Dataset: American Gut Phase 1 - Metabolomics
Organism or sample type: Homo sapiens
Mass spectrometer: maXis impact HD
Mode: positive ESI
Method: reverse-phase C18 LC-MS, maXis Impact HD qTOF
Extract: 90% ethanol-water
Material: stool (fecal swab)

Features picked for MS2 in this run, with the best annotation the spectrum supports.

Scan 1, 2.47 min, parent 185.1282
MAIN PEAKS [> 20 %]: [185.1276 [precursor]; 126.0915 [C7H12NO+ loss of C2H5NO]]
OTHER PEAKS [≤ 20 %]: [168.1004 [C9H14NO2+ loss of NH3]; 83.0856 [C6H11+]; 167.0970; 84.0886; 138.0906 [C8H12NO+ loss of CH5NO]; 163.9365; 135.0538; 127.0925; 158.1288; 166.0853; 126.9681; 163.0856; 167.0666; 117.0752; 125.0091; 166.0245; 171.0905; 162.9094; 97.9660; 116.0667]
Annotation: Likely formula C9H16N2O2 ([M+H]+, ion C9H17N2O2+).

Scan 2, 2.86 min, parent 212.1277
MAIN PEAKS [> 20 %]: [212.1273 [precursor]; 124.0750 [C7H10NO+ loss of C4H8O2]]
OTHER PEAKS [≤ 20 %]: [138.0913 [C8H12NO+ loss of C3H6O2]; 194.1178 [C11H16NO2+ loss of H2O]; 125.0779; 166.1210; 126.0907 [C7H12NO+ loss of C4H6O2]; 176.1073 [C11H14NO+ loss of 2 H2O]; 149.0240; 96.0791; 136.0856; 195.1053; 140.1029; 106.0680; 139.0942; 123.0675; 148.1105; 149.0966; 122.0950; 193.0436; 87.0404; 167.0992]
Annotation: The ion is C11H18NO3+.

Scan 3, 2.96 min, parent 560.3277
MAIN PEAKS [> 20 %]: [543.3011 [C24H47O13+ loss of NH3]; 560.3278 [precursor]; 544.3050; 89.0592 [C4H9O2+]]
OTHER PEAKS [≤ 20 %]: [133.0852 [C6H13O3+]; 155.0701 [C8H11O3+]; 545.3082; 99.0435 [C5H7O2+]; 87.0437 [C4H7O2+]; 111.0429 [C6H7O2+]; 177.1108 [C8H17O4+]; 305.1589; 261.1336; 125.0586; 131.0706; 291.1315; 137.0582; 173.0798; 129.0527; 349.1909; 175.0945; 243.1234]
Annotation: Likely formula C24H46O13 ([M+NH4]+, ion C24H50NO13+).

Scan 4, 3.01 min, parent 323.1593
MAIN PEAKS [> 20 %]: [182.0804 [C9H12NO3+]; 164.0701 [C9H10NO2+]; 136.0749 [C8H10NO+]; 124.0747 [C7H10NO+]]
OTHER PEAKS [≤ 20 %]: [183.0845; 165.0738; 323.1590 [precursor]; 137.0777; 125.0781; 306.1333; 138.0880; 96.0799]
Annotation: Ion formula probably C16H23N2O5+.

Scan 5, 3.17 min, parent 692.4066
MAIN PEAKS [> 20 %]: [692.4067 [precursor]; 675.3807 [C30H59O16+ loss of NH3]]
OTHER PEAKS [≤ 20 %]: [133.0850 [C6H13O3+]; 89.0585 [C4H9O2+]; 676.3846; 177.1120 [C8H17O4+]; 155.0700 [C8H11O3+]; 87.0431 [C4H7O2+]; 99.0430 [C5H7O2+]; 111.0433 [C6H7O2+]; 677.3869; 125.0604; 131.0701 [C6H11O3+]; 173.0796 [C8H13O4+]; 129.0544; 305.1589; 283.1757; 357.1685; 287.1508; 137.0602; 134.0900; 199.0958]
Annotation: Likely formula C30H58O16 ([M+NH4]+, ion C30H62NO16+).
Chance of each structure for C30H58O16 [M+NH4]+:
  OCCOCCOCCOCCOCCOCCOC1COC2C(OCCOCCOCCOCCOCCOCCO)COC12 (in silico), p=0.08
  O=C(O)CCCCC(=O)OCCOCCOCCOCCOCCOCCOCCOCCOCCOCCOCCOCCO, p=0.04
  O=C(CCCCC(=O)OCCOCCOCCOCCOCCOCCO)OCCOCCOCCOCCOCCOCCO (in silico), p=0.03
  something else, p=0.85

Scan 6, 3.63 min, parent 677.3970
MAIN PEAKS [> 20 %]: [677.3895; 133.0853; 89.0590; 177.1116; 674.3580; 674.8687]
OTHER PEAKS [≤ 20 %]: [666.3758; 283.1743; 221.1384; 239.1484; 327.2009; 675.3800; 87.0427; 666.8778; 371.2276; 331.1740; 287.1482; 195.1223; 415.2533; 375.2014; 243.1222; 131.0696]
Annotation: Unassigned.

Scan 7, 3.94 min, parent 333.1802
MAIN PEAKS [> 20 %]: [333.1810 [precursor]; 257.1652 [C16H21N2O+ loss of C2H4O3]; 301.1553 [C17H21N2O3+ loss of CH4O]; 302.1613 [C17H22N2O3+•]; 245.1284 [C14H17N2O2+ loss of C4H8O2]]
OTHER PEAKS [≤ 20 %]: [243.1493 [C15H19N2O+ loss of C3H6O3]; 260.1532; 227.1181 [C14H15N2O+]; 213.1031 [C13H13N2O+]; 228.1266; 258.1683; 287.1414; 241.1324 [C15H17N2O+ loss of C3H8O3]; 244.1532; 229.1303; 217.1308; 120.0809 [C8H10N+]; 286.1291; 246.1296; 303.1681 [C17H23N2O3+ loss of CH2O]; 283.1447 [C17H19N2O2+ loss of CH6O2]; 199.1222 [C13H15N2+]]
Annotation: Likely formula C18H24N2O4 ([M+H]+, ion C18H25N2O4+).

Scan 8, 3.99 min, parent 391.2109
MAIN PEAKS [> 20 %]: [280.1820 [C20H24O+•]; 373.2012 [C22H29O5+ loss of H2O]; 355.1899 [C22H27O4+ loss of 2 H2O]; 135.0801 [C9H11O+]; 161.0951 [C11H13O+]; 265.1595 [C19H21O+]; 279.1739 [C20H23O+]]
OTHER PEAKS [≤ 20 %]: [374.2057; 187.1106 [C13H15O+]; 237.1290; 291.1763; 249.1265; 281.1827; 356.1994 [C22H28O4+•]; 337.1805 [C22H25O3+ loss of 3 H2O]; 185.0948 [C13H13O+]; 121.0628; 209.0954 [C15H13O+]; 159.0798 [C11H11O+]; 238.1329; 160.0855; 145.1004 [C11H13+]]
Annotation: Likely formula C22H30O6 ([M+H]+, ion C22H31O6+). Likely class: Steroids and steroid derivatives.
Chance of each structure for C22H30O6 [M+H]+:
  CC1CC2C(C(O)CC3(C)C2CCC3(O)C(=O)C(O)O)C2(C)C=CC(=O)C=C12, p=0.20
  CC1(O)CC2C(C(O)CC3(C)C2CCC3(O)C(=O)CO)C2(C)C=CC(=O)C=C12, p=0.09
  CC1CC2C(C(O)CC3(C)C2CC(O)C3(O)C(=O)CO)C2(C)C=CC(=O)C=C12, p=0.06
  something else, p=0.65

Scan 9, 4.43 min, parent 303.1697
MAIN PEAKS [> 20 %]: [303.1699 [precursor]; 243.1491 [C15H19N2O+ loss of C2H4O2]]
OTHER PEAKS [≤ 20 %]: [244.1507; 215.1159 [C13H15N2O+ loss of C4H8O2]; 229.1323 [C14H17N2O+ loss of C3H6O2]; 230.1398; 213.1023 [C13H13N2O+ loss of C4H10O2]; 166.0853 [C9H12NO2+]; 226.1233 [C15H16NO+ loss of C2H7NO2]; 124.0761 [C7H10NO+]; 148.0757 [C9H10NO+]; 180.1013 [C10H14NO2+]; 200.0953; 257.1622; 301.1547; 215.1527 [C14H19N2+ loss of C3H4O3]; 228.1249; 288.1461; 259.0435; 198.1317; 214.1116; 285.1572]
Annotation: The ion is C17H23N2O3+. Likely class: Tetrapyrroles and derivatives. Possibly formed in the source.

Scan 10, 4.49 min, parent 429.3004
MAIN PEAKS [> 20 %]: [429.3008 [precursor]; 411.2885 [C27H39O3+ loss of H2O]; 393.2776 [C27H37O2+ loss of 2 H2O]; 427.2444; 271.1681 [C18H23O2+]; 412.2957 [C27H40O3+•]]
OTHER PEAKS [≤ 20 %]: [255.1801; 245.1510; 285.1843 [C19H25O2+]; 185.0990; 225.1638 [C17H21+]; 273.1883; 283.1722; 375.2658 [C27H35O+ loss of 3 H2O]; 303.1668; 199.1476 [C15H19+]; 185.1336; 302.1591; 171.0798 [C12H11O+]; 109.1020; 227.1771; 227.1388]
Annotation: The ion is C27H41O4+.

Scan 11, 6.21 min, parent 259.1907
MAIN PEAKS [> 20 %]: [129.0539 [C6H9O3+]; 185.1168 [C10H17O3+ loss of C4H10O]; 111.0438 [C6H7O2+]; 101.0594 [C5H9O2+]; 147.0640 [C6H11O4+]]
OTHER PEAKS [≤ 20 %]: [203.1291; 102.0634; 186.1206; 83.0469; 208.9109; 121.0993; 241.2664; 148.0414; 131.0563; 183.1162; 203.0665; 148.0783; 240.2694; 129.0115; 243.3065]
Annotation: dibutyladipate, C14H26O4, [M+H]+, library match (level 2). SMILES O=C(CCCCC(=O)OCCCC)OCCCC. Belongs to Lipids and lipid-like molecules / Fatty Acyls.

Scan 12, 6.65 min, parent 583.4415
MAIN PEAKS [> 20 %]: [133.0856 [C6H13O3+]; 583.4417 [precursor]; 89.0592 [C4H9O2+]; 581.3309; 488.3722; 177.1106 [C8H17O4+]; 415.2534 [C18H39O10+]; 221.1359; 257.2455 [C16H33O2+]; 301.2733 [C18H37O3+]; 85.1002 [C6H13+]; 169.1949 [C12H25+]; 461.2838]
OTHER PEAKS [≤ 20 %]: [521.3093; 522.3089; 213.2219 [C14H29O+]; 416.2572; 87.0441 [C4H7O2+]; 489.3787 [C27H53O7+ loss of C3H10O3]; 134.0873; 539.4193; 131.0674]
Annotation: [M+H]+ of C30H62O10: Polidocanol, CCCCCCCCCCCCOCCOCCOCCOCCOCCOCCOCCOCCOCCO, or an isomer much like it. Likely class: Organooxygen compounds.
Chance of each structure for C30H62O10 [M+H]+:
  Polidocanol, CCCCCCCCCCCCOCCOCCOCCOCCOCCOCCOCCOCCOCCO, p=0.48
  something else, p=0.52

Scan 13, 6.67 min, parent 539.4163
MAIN PEAKS [> 20 %]: [133.0857 [C6H13O3+]; 539.4145 [precursor]; 89.0586 [C4H9O2+]; 177.1099; 301.2730 [C18H37O3+]; 257.2459 [C16H33O2+]; 371.2311]
OTHER PEAKS [≤ 20 %]: [85.0990; 169.1936 [C12H25+]; 117.0893; 221.1368 [C10H21O5+]; 536.3314; 213.2195 [C14H29O+]; 134.0908; 99.1157 [C7H15+]; 532.3450; 127.1471 [C9H19+]; 327.1983 [C14H31O8+]; 537.2487; 131.0685; 495.3902 [C26H55O8+ loss of C2H4O]; 265.1657]
Annotation: Likely formula C28H58O9 ([M+H]+, ion C28H59O9+). Likely class: Organooxygen compounds.
Chance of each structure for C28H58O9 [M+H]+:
  Octaethylene glycol monododecyl ether, CCCCCCCCCCCCOCCOCCOCCOCCOCCOCCOCCOCCO, p=0.50
  something else, p=0.50

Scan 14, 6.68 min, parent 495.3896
MAIN PEAKS [> 20 %]: [133.0848 [C6H13O3+]; 89.0591 [C4H9O2+]; 495.3899 [precursor]; 177.1120 [C8H17O4+]; 327.2038; 85.1010 [C6H13+]; 257.2498]
OTHER PEAKS [≤ 20 %]: [117.0910 [C6H13O2+]; 301.2755; 493.3094; 169.1957 [C12H25+]; 213.2183; 134.0868; 435.2713; 99.1183; 113.1317 [C8H17+]; 178.1178; 257.2212; 221.1346; 180.0928; 375.2489; 328.2015]
Annotation: Likely formula C26H54O8 ([M+H]+, ion C26H55O8+). Likely class: Organooxygen compounds.
Chance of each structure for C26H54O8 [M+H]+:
  Dodecylheptaglycol, CCCCCCCCCCCCOCCOCCOCCOCCOCCOCCOCCO, p=0.48
  something else, p=0.52

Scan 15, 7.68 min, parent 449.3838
MAIN PEAKS [> 20 %]: [449.3830 [precursor]; 89.0587; 133.0861; 239.1491 [C10H23O6+]; 177.1110; 85.0999; 283.2617]
OTHER PEAKS [≤ 20 %]: [299.2952 [C19H39O2+]; 151.0963 [C6H15O4+]; 195.1208; 111.1161 [C8H15+]; 99.1167 [C7H15+]; 134.0905; 183.1712; 155.1781 [C11H23+]; 90.0606; 240.1515; 211.2412 [C15H31+]; 97.0990; 405.3599; 83.0850 [C6H11+]; 98.9825]
Annotation: The ion is C25H53O6+. Likely class: Organooxygen compounds.

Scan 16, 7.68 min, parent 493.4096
MAIN PEAKS [> 20 %]: [89.0588; 493.4097 [precursor]; 283.1746 [C12H27O7+]; 133.0857; 177.1106]
OTHER PEAKS [≤ 20 %]: [211.2468; 284.1784; 97.0989; 85.1004 [C6H13+]; 449.3781; 299.2906; 113.1323 [C8H17+]; 127.1475 [C9H19+]; 178.1101; 343.3182 [C21H43O3+]; 125.1334; 111.1180; 283.2629; 265.1688; 155.0980; 195.1227 [C8H19O5+]; 221.1404]
Annotation: Likely formula C27H56O7 ([M+H]+, ion C27H57O7+). Likely class: Organooxygen compounds.
Chance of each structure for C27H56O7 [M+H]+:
  CCCCCCCCCCCCCCCOCCOCCOCCOCCOCCOCCO, p=0.45
  CC(C)CCCC(C)CCCC(C)CCOCCOCCOCCOCCOCCOCCO, p=0.04
  something else, p=0.51

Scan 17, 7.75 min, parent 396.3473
MAIN PEAKS [> 20 %]: [132.1012 [C6H14NO2+]; 86.0956 [C5H12N+]; 396.3465 [precursor]]
OTHER PEAKS [≤ 20 %]: [350.3394 [C23H44NO+ loss of CH2O2]; 378.3340 [C24H44NO2+ loss of H2O]; 135.1144; 351.3416; 265.2510; 133.0975; 266.2926; 97.0993; 95.0862; 368.3551; 240.2395; 97.0490; 157.1256; 109.1020; 247.2483; 141.0891; 390.8001; 247.2305; 391.8732]
Annotation: The ion is C24H46NO3+. Likely class: Carboxylic acids and derivatives.

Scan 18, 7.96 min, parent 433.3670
MAIN PEAKS [> 20 %]: [151.0748 [C9H11O2+]; 191.1059 [C12H15O2+]]
OTHER PEAKS [≤ 20 %]: [433.3621 [precursor]; 152.0779; 98.9839; 205.1224 [C13H17O2+]; 414.3451; 415.3524; 192.1081; 177.0927; 150.0676; 123.0806; 164.0840; 191.0780]
Annotation: Likely formula C28H48O3 ([M+H]+, ion C28H49O3+). Likely class: Prenol lipids.
Chance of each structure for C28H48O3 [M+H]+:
  13'-Hydroxy-gamma-tocopherol, Cc1c(O)cc2c(c1C)OC(C)(CCCC(C)CCCC(C)CCCC(C)CO)CC2, p=0.30
  Cc1cc(O)c(C)c2c1OC(C)(CCCC(C)CCCC(C)CCCC(C)CO)CC2 (in silico), p=0.04
  something else, p=0.66

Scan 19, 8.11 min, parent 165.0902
MAIN PEAKS [> 20 %]: [165.0900 [precursor]]
OTHER PEAKS [≤ 20 %]: [137.0954 [C9H13O+ loss of CO]; 109.1015 [C8H13+ loss of C2O2]; 122.0704; 143.9644; 124.0835; 131.0478 [C9H7O+ loss of CH6O]; 110.1028; 123.0802 [C8H11O+ loss of C2H2O]; 119.0894]
Annotation: Likely formula C10H12O2 ([M+H]+, ion C10H13O2+).

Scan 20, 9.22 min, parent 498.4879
MAIN PEAKS [> 20 %]: [480.4791 [C31H62NO2+ loss of H2O]; 498.4902 [precursor]; 98.9838; 481.4817; 256.2636 [C16H34NO+]; 242.2483 [C15H32NO+]]
OTHER PEAKS [≤ 20 %]: [238.2501; 457.3461; 243.2511; 226.2503; 270.2788 [C17H36NO+]; 435.3617; 274.2766; 212.2390; 267.1720; 252.2654; 145.0822; 229.2420; 284.8093; 100.9761; 442.3165; 341.3464]
Annotation: Likely formula C31H63NO3 ([M+H]+, ion C31H64NO3+). Likely class: Sphingolipids.

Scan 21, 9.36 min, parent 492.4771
MAIN PEAKS [> 20 %]: [236.2371 [C16H30N+]; 98.9829; 492.4753 [precursor]; 264.2663 [C18H34N+]; 435.3570]
OTHER PEAKS [≤ 20 %]: [453.3365; 237.2430; 282.2859; 224.2372 [C15H30N+]; 474.4670 [C32H60NO+ loss of H2O]; 436.3613; 265.2581; 116.9942; 462.4781; 267.1725; 236.1728; 254.2646; 276.9941; 247.0894; 225.2409; 254.2214; 379.3248]
Annotation: The ion is C32H62NO2+. Likely class: Sphingolipids.

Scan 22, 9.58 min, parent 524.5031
MAIN PEAKS [> 20 %]: [264.2676 [C18H34N+]; 506.4917 [C33H64NO2+ loss of H2O]; 507.4969; 236.2364 [C16H30N+]; 265.2726; 250.2546]
OTHER PEAKS [≤ 20 %]: [282.2804; 488.4821 [C33H62NO+ loss of 2 H2O]; 252.2685 [C17H34N+]; 254.2458 [C16H32NO+]; 508.4973; 238.2543; 251.2579; 268.2588; 283.2812; 237.2438; 476.4850; 266.2826 [C18H36N+]; 87.0545; 522.6111; 521.4110; 173.0373]
Annotation: Lipid: Cer 33:1;O2 (C33H65NO3, [M+H]+).

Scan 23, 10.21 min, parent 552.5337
MAIN PEAKS [> 20 %]: [534.5270; 264.2696 [C18H34N+]; 278.2832 [C19H36N+]; 535.5318]
OTHER PEAKS [≤ 20 %]: [550.6320; 536.5318; 296.2938 [C19H38NO+]; 516.5125 [C35H66NO+ loss of 2 H2O]; 279.2946; 252.2678 [C17H34N+]; 265.2670; 282.2789 [C18H36NO+]; 292.3033; 504.5015; 517.5164; 81.0731; 513.3958; 371.1096; 121.1010; 197.1382; 142.0762; 510.9563]
Annotation: Level 3: Cer 35:1;O2 | C35H69NO3 | [M+H]+.
